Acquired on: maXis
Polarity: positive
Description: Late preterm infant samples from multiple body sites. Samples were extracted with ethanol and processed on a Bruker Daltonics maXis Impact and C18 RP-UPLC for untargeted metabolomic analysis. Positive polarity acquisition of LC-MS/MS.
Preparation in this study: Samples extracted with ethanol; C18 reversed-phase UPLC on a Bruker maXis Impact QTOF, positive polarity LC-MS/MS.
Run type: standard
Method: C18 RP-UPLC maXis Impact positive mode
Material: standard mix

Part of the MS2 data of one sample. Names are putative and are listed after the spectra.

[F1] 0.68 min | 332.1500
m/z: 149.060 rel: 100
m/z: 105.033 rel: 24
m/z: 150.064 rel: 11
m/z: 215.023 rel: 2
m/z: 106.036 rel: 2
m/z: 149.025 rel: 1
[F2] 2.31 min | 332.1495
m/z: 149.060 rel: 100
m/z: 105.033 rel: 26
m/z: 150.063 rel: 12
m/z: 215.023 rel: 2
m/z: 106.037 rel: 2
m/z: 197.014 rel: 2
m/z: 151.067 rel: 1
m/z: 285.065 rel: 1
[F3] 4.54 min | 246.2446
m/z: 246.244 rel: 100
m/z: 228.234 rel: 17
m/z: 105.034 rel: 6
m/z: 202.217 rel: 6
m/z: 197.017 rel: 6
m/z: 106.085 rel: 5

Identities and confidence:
F1 (332.1500): C18H18O5, seen as [M+NH4]+; assigned to Diethylene glycol dibenzoate, O=C(OCCOCCOC(=O)c1ccccc1)c1ccccc1.
Chance of each structure for C18H18O5 [M+NH4]+: Diethylene glycol dibenzoate, O=C(OCCOCCOC(=O)c1ccccc1)c1ccccc1: 0.97 | none of these: 0.03
Peaks: 105.033 C7H5O+ benzoyl | 149.060 C9H9O2+ (piece *CCOC(=O)c1ccccc1)
F2 (332.1495): C18H18O5, seen as [M+NH4]+; assigned to Diethylene glycol dibenzoate, O=C(OCCOCCOC(=O)c1ccccc1)c1ccccc1.
Chance of each structure for C18H18O5 [M+NH4]+: Diethylene glycol dibenzoate, O=C(OCCOCCOC(=O)c1ccccc1)c1ccccc1: 0.97 | none of these: 0.03
Peaks: 105.033 C7H5O+ benzoyl | 149.060 C9H9O2+ (piece *CCOC(=O)c1ccccc1)
F3 (246.2446): The ion is C14H32NO2+.
Chance of each structure: Myristic acid, CCCCCCCCCCCCCC(=O)O as [M+NH4]+: 0.26 | 2-[decyl(2-hydroxyethyl)amino]ethanol, CCCCCCCCCCN(CCO)CCO as [M+H]+: 0.08 | none of these: 0.66
Peaks: 106.085 C4H12NO2+ (loss of C10H20) | 202.217 C12H28NO+ (loss of C2H4O) | 228.234 C14H30NO+ (loss of H2O) | 246.244 precursor
